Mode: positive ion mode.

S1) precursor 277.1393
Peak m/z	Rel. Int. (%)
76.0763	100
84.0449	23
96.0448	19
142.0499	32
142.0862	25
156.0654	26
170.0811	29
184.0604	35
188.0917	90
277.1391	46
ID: C11H21N2O6+; most likely C11H20N2O6 as [M+H]+. No structure assigned. Likely class: Carboxylic acids and derivatives. Observed at 2.0 min.
Peak assignments: m/z 76.0763 C3H10NO+; m/z 84.0449 C4H6NO+; m/z 96.0448 C5H6NO+; m/z 142.0499 C6H8NO3+; m/z 142.0862 C7H12NO2+; m/z 156.0654 C7H10NO3+; m/z 170.0811 C8H12NO3+; m/z 184.0604 C8H10NO4+; m/z 188.0917 C8H14NO4+; m/z 277.1391 C11H21N2O6+ (precursor)

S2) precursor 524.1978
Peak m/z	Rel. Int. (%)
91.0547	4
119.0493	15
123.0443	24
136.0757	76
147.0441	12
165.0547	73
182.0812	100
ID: Level 4: C21H34NO14+. Observed at 2.0 min.
Peak assignments: m/z 91.0547 C7H7+; m/z 119.0493 C8H7O+; m/z 123.0443 C7H7O2+; m/z 147.0441 C9H7O2+; m/z 165.0547 C9H9O3+; m/z 182.0812 C9H12NO3+

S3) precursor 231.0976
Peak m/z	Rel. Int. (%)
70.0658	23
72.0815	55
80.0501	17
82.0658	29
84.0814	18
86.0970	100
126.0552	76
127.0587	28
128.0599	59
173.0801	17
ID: The ion is C9H15N2O5+. Observed at 2.2 min.
Peak assignments: m/z 70.0658 C4H8N+; m/z 72.0815 C4H10N+; m/z 80.0501 C5H6N+; m/z 82.0658 C5H8N+; m/z 84.0814 C5H10N+; m/z 86.0970 C5H12N+; m/z 126.0552 C6H8NO2+

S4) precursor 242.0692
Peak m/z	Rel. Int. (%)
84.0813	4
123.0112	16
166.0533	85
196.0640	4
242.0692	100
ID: C7H16NO6S+; most likely C7H15NO6S as [M+H]+. No structure assigned. Likely class: Organic sulfonic acids and derivatives. Observed at 2.2 min.
Peak assignments: m/z 84.0813 C5H10N+; m/z 123.0112 C3H7O3S+; m/z 166.0533 C5H12NO3S+; m/z 196.0640 C6H14NO4S+; m/z 242.0692 C7H16NO6S+ (precursor)

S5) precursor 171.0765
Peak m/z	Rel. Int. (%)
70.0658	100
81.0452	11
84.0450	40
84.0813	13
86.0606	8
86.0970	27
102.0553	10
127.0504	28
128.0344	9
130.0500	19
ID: The ion is C7H11N2O3+. Observed at 2.3 min.
Peak assignments: m/z 70.0658 C4H8N+; m/z 81.0452 C4H5N2+; m/z 84.0450 C4H6NO+; m/z 84.0813 C5H10N+; m/z 86.0606 C4H8NO+; m/z 102.0553 C4H8NO2+; m/z 127.0504 C5H7N2O2+; m/z 128.0344 C5H6NO3+; m/z 130.0500 C5H8NO3+

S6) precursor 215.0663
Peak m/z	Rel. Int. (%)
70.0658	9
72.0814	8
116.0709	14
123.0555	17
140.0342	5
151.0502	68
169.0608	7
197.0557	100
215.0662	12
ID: C8H11N2O5+; most likely C8H10N2O5 as [M+H]+. No structure assigned. Likely class: Carboxylic acids and derivatives. Observed at 2.3 min.
Peak assignments: m/z 70.0658 C4H8N+; m/z 116.0709 C5H10NO2+; m/z 123.0555 C6H7N2O+; m/z 140.0342 C6H6NO3+; m/z 151.0502 C7H7N2O2+; m/z 169.0608 C7H9N2O3+; m/z 197.0557 C8H9N2O4+; m/z 215.0662 C8H11N2O5+ (precursor)

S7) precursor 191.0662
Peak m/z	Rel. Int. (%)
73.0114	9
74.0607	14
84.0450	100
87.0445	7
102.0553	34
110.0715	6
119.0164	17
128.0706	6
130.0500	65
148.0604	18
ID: C6H11N2O5+; most likely C6H10N2O5 as [M+H]+. No structure assigned. Likely class: Carboxylic acids and derivatives. Observed at 2.3 min.
Structure candidates for C6H10N2O5 [M+H]+, most likely first: 44% N-carbamyl-glutamine, NC(=O)NC(CCC(=O)O)C(=O)O; 4% 2-amino-5-carbamoyloxy-5-oxopentanoic acid, NC(=O)OC(=O)CCC(N)C(=O)O; 52% not listed
Peak assignments: m/z 74.0607 C3H8NO+; m/z 84.0450 C4H6NO+; m/z 87.0445 C4H7O2+; m/z 102.0553 C4H8NO2+; m/z 130.0500 C5H8NO3+; m/z 148.0604 C5H10NO4+

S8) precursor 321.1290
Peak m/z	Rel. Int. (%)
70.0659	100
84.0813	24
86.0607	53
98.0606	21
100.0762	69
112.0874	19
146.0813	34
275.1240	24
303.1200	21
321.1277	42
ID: C12H21N2O8+; most likely C12H20N2O8 as [M+H]+. No structure assigned. Likely class: Carboxylic acids and derivatives. Observed at 2.4 min.
Peak assignments: m/z 70.0659 C4H8N+; m/z 84.0813 C5H10N+; m/z 86.0607 C4H8NO+; m/z 98.0606 C5H8NO+; m/z 100.0762 C5H10NO+; m/z 146.0813 C6H12NO3+; m/z 275.1240 C11H19N2O6+; m/z 303.1200 C12H19N2O7+; m/z 321.1277 C12H21N2O8+ (precursor)

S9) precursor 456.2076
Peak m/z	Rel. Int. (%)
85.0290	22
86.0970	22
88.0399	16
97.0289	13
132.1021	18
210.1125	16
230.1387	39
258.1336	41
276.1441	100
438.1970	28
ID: The ion is C18H34NO12+. Observed at 2.5 min.
Peak assignments: m/z 85.0290 C4H5O2+; m/z 86.0970 C5H12N+; m/z 88.0399 C3H6NO2+; m/z 97.0289 C5H5O2+; m/z 132.1021 C6H14NO2+; m/z 210.1125 C11H16NO3+; m/z 230.1387 C11H20NO4+; m/z 258.1336 C12H20NO5+; m/z 276.1441 C12H22NO6+; m/z 438.1970 C18H32NO11+

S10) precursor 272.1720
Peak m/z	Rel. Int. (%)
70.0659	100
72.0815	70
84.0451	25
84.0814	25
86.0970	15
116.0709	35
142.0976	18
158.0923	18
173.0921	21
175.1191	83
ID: C11H22N5O3+; most likely C11H21N5O3 as [M+H]+. No structure assigned. Observed at 2.5 min.
Peak assignments: m/z 70.0659 C4H8N+; m/z 72.0815 C4H10N+; m/z 84.0451 C4H6NO+; m/z 84.0814 C5H10N+; m/z 86.0970 C5H12N+; m/z 116.0709 C5H10NO2+; m/z 142.0976 C6H12N3O+; m/z 158.0923 C6H12N3O2+; m/z 173.0921 C7H13N2O3+; m/z 175.1191 C6H15N4O2+

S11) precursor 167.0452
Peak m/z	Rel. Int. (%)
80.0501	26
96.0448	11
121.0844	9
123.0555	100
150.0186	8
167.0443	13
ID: C7H7N2O3+; most likely C7H6N2O3 as [M+H]+. No structure assigned. Likely class: Pyridines and derivatives. Observed at 2.7 min.
Peak assignments: m/z 80.0501 C5H6N+; m/z 96.0448 C5H6NO+; m/z 123.0555 C6H7N2O+; m/z 150.0186 C7H4NO3+; m/z 167.0443 C7H7N2O3+ (precursor)

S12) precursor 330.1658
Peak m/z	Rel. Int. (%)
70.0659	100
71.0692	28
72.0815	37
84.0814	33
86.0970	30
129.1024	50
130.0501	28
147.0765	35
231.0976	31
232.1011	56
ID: C14H24N3O6+; most likely C14H23N3O6 as [M+H]+. No structure assigned. Observed at 2.7 min.
Peak assignments: m/z 70.0659 C4H8N+; m/z 72.0815 C4H10N+; m/z 84.0814 C5H10N+; m/z 86.0970 C5H12N+; m/z 129.1024 C6H13N2O+; m/z 130.0501 C5H8NO3+; m/z 147.0765 C5H11N2O3+; m/z 231.0976 C9H15N2O5+

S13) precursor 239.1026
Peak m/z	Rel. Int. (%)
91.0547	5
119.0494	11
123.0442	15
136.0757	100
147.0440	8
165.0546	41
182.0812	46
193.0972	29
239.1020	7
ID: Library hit: Gly-Tyr; C11H14N2O4; [M+H]+; C(O)(CN)=NC(Cc1ccc(O)cc1)C(=O)O. Belongs to Organic acids and derivatives / Carboxylic acids and derivatives. Observed at 2.7 min.
Peak assignments: m/z 91.0547 C7H7+ benzyl/tropylium; m/z 119.0494 C8H7O+; m/z 123.0442 C7H7O2+; m/z 136.0757 C8H10NO+ tyrosine immonium; m/z 147.0440 C9H7O2+; m/z 165.0546 C9H9O3+ (piece *C(Cc1ccc(O)cc1)C(=O)O); m/z 182.0812 C9H12NO3+; m/z 193.0972 C10H13N2O2+; m/z 239.1020 C11H15N2O4+ (precursor)

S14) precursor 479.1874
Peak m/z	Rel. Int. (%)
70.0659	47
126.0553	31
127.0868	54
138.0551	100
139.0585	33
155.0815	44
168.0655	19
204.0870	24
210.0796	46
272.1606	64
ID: The ion is C19H31N2O12+. Observed at 2.8 min.
Peak assignments: m/z 70.0659 C4H8N+; m/z 126.0553 C6H8NO2+; m/z 127.0868 C6H11N2O+; m/z 138.0551 C7H8NO2+; m/z 155.0815 C7H11N2O2+; m/z 168.0655 C8H10NO3+; m/z 204.0870 C8H14NO5+; m/z 210.0796 C13H10N2O+•

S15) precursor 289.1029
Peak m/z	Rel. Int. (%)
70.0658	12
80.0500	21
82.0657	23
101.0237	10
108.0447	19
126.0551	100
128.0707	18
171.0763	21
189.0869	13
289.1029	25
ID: C11H17N2O7+; most likely C11H16N2O7 as [M+H]+. No structure assigned. Likely class: Carboxylic acids and derivatives. Observed at 2.8 min.
Peak assignments: m/z 70.0658 C4H8N+; m/z 80.0500 C5H6N+; m/z 82.0657 C5H8N+; m/z 101.0237 C4H5O3+; m/z 108.0447 C6H6NO+; m/z 126.0551 C6H8NO2+; m/z 128.0707 C6H10NO2+; m/z 171.0763 C7H11N2O3+; m/z 189.0869 C7H13N2O4+; m/z 289.1029 C11H17N2O7+ (precursor)

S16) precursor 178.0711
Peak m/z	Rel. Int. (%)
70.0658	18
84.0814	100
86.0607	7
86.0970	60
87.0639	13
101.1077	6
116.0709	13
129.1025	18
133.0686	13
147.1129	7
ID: C6H12NO5+; most likely C6H11NO5 as [M+H]+. No structure assigned. Likely class: Carboxylic acids and derivatives. Observed at 3.1 min.
Peak assignments: m/z 70.0658 C4H8N+; m/z 86.0607 C4H8NO+; m/z 116.0709 C5H10NO2+

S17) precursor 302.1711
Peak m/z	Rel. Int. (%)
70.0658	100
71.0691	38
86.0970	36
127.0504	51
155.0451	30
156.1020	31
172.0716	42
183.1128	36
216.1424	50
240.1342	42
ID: C13H24N3O5+; most likely C13H23N3O5 as [M+H]+. No structure assigned. Observed at 3.2 min.
Peak assignments: m/z 70.0658 C4H8N+; m/z 86.0970 C5H12N+; m/z 127.0504 C5H7N2O2+; m/z 155.0451 C6H7N2O3+; m/z 156.1020 C8H14NO2+; m/z 172.0716 C6H10N3O3+; m/z 183.1128 C9H15N2O2+; m/z 240.1342 C11H18N3O3+

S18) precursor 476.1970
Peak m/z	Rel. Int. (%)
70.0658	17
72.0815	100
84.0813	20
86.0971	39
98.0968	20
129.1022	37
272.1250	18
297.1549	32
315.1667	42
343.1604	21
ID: C18H30N5O10+; most likely C18H29N5O10 as [M+H]+. No structure assigned. Observed at 3.2 min.
Peak assignments: m/z 70.0658 C4H8N+; m/z 72.0815 C4H10N+; m/z 84.0813 C5H10N+; m/z 86.0971 C5H12N+; m/z 98.0968 C6H12N+; m/z 129.1022 C6H13N2O+; m/z 272.1250 C11H18N3O5+; m/z 297.1549 C12H25O8+; m/z 343.1604 C13H27O10+

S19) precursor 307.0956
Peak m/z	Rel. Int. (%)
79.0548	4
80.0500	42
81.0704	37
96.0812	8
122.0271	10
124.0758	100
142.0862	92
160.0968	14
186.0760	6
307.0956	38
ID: C11H19N2O6S+; most likely C11H18N2O6S as [M+H]+. No structure assigned. Likely class: Carboxylic acids and derivatives. Observed at 3.2 min.
Peak assignments: m/z 79.0548 C6H7+; m/z 80.0500 C5H6N+; m/z 81.0704 C6H9+; m/z 96.0812 C6H10N+; m/z 122.0271 C3H8NO2S+; m/z 124.0758 C7H10NO+; m/z 142.0862 C7H12NO2+; m/z 160.0968 C7H14NO3+; m/z 186.0760 C8H12NO4+; m/z 307.0956 C11H19N2O6S+ (precursor)

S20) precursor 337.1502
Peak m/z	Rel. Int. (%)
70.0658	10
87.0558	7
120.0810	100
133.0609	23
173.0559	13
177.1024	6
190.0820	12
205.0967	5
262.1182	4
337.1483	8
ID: C15H21N4O5+; most likely C15H20N4O5 as [M+H]+. No structure assigned. Observed at 3.2 min.
Peak assignments: m/z 70.0658 C4H8N+; m/z 87.0558 C3H7N2O+; m/z 120.0810 C8H10N+; m/z 133.0609 C4H9N2O3+; m/z 173.0559 C6H9N2O4+; m/z 177.1024 C10H13N2O+; m/z 190.0820 C6H12N3O4+; m/z 205.0967 C11H13N2O2+; m/z 337.1483 C15H21N4O5+ (precursor)

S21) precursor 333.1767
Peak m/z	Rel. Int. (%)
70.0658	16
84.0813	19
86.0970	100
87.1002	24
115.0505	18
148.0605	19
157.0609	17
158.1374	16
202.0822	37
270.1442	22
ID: C13H25N4O6+; most likely C13H24N4O6 as [M+H]+. No structure assigned. Observed at 3.3 min.
Peak assignments: m/z 70.0658 C4H8N+; m/z 84.0813 C5H10N+; m/z 86.0970 C5H12N+; m/z 115.0505 C4H7N2O2+; m/z 148.0605 C5H10NO4+; m/z 157.0609 C6H9N2O3+; m/z 202.0822 C7H12N3O4+

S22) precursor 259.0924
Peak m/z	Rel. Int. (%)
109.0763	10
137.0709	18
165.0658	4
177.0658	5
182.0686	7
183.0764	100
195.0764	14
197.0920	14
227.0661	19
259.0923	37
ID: C10H15N2O6+; most likely C10H14N2O6 as [M+H]+. No structure assigned. Likely class: Carboxylic acids and derivatives. Observed at 3.5 min.
Peak assignments: m/z 109.0763 C6H9N2+; m/z 137.0709 C7H9N2O+; m/z 165.0658 C8H9N2O2+; m/z 177.0658 C9H9N2O2+; m/z 183.0764 C8H11N2O3+; m/z 195.0764 C9H11N2O3+; m/z 197.0920 C9H13N2O3+; m/z 227.0661 C9H11N2O5+; m/z 259.0923 C10H15N2O6+ (precursor)

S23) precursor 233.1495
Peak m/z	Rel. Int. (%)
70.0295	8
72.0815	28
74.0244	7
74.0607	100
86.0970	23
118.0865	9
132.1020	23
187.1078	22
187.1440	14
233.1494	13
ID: The ion is C10H21N2O4+. Likely class: Carboxylic acids and derivatives. Observed at 3.5 min.
Peak assignments: m/z 70.0295 C3H4NO+; m/z 72.0815 C4H10N+; m/z 74.0244 C2H4NO2+; m/z 74.0607 C3H8NO+; m/z 86.0970 C5H12N+; m/z 118.0865 C5H12NO2+; m/z 132.1020 C6H14NO2+; m/z 187.1078 C8H15N2O3+; m/z 187.1440 C9H19N2O2+; m/z 233.1494 C10H21N2O4+ (precursor)

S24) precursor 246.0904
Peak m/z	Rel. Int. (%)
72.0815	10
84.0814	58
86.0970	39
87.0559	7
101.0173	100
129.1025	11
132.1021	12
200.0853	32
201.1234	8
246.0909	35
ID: C9H16N3O3S+; most likely C9H15N3O3S as [M+H]+. No structure assigned. Likely class: Carboxylic acids and derivatives. Observed at 3.5 min.
Structure candidates for C9H15N3O3S [M+H]+, most likely first: 21% CC(C)C(NC(=O)C1CSC(N)=N1)C(=O)O (in silico); 79% not listed
Peak assignments: m/z 72.0815 C4H10N+; m/z 84.0814 C5H10N+; m/z 86.0970 C5H12N+; m/z 87.0559 C3H7N2O+; m/z 101.0173 C3H5N2S+; m/z 129.1025 C6H13N2O+; m/z 132.1021 C6H14NO2+; m/z 200.0853 C8H14N3OS+; m/z 246.0909 C9H16N3O3S+ (precursor)

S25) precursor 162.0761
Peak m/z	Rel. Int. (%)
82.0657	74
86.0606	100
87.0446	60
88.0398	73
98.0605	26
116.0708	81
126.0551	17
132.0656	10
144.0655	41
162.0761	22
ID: The ion is C6H12NO4+. Observed at 3.6 min.
Peak assignments: m/z 82.0657 C5H8N+; m/z 86.0606 C4H8NO+; m/z 87.0446 C4H7O2+; m/z 88.0398 C3H6NO2+; m/z 98.0605 C5H8NO+; m/z 116.0708 C5H10NO2+; m/z 126.0551 C6H8NO2+; m/z 132.0656 C5H10NO3+; m/z 144.0655 C6H10NO3+; m/z 162.0761 C6H12NO4+ (precursor)

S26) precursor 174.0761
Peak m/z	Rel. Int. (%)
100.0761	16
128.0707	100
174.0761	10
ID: C7H12NO4+; most likely C7H11NO4 as [M+H]+. No structure assigned. Observed at 3.7 min.
Peak assignments: m/z 100.0761 C5H10NO+; m/z 128.0707 C6H10NO2+; m/z 174.0761 C7H12NO4+ (precursor)

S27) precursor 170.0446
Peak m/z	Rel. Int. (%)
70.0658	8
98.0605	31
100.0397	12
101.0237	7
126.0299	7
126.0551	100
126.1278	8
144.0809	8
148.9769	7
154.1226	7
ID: The ion is C7H8NO4+. Observed at 3.9 min.
Peak assignments: m/z 70.0658 C4H8N+; m/z 98.0605 C5H8NO+; m/z 100.0397 C4H6NO2+; m/z 101.0237 C4H5O3+; m/z 126.0551 C6H8NO2+

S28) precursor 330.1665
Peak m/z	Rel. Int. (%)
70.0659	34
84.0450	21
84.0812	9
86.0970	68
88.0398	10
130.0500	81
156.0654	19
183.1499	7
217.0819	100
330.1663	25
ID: The ion is C14H24N3O6+. Observed at 3.9 min.
Peak assignments: m/z 70.0659 C4H8N+; m/z 84.0450 C4H6NO+; m/z 84.0812 C5H10N+; m/z 86.0970 C5H12N+; m/z 88.0398 C3H6NO2+; m/z 130.0500 C5H8NO3+; m/z 156.0654 C7H10NO3+; m/z 183.1499 C10H19N2O+; m/z 217.0819 C8H13N2O5+; m/z 330.1663 C14H24N3O6+ (precursor)

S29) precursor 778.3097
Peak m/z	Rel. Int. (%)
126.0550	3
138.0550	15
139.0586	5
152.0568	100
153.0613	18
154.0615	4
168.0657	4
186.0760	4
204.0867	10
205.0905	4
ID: No confident match or formula. Observed at 4.1 min.

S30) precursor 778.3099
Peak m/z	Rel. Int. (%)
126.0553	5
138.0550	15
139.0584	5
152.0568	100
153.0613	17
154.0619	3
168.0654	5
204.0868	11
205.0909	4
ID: Unassigned. Observed at 4.1 min.

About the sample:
Organism or sample type: Streptomyces clavuligerus
MS platform: Q Exactive
Sample metadata: extract: methanol; genotype: nocE overexpression
Study: Comparative genomics metabolomics analysis of Streptomyces species
Keywords: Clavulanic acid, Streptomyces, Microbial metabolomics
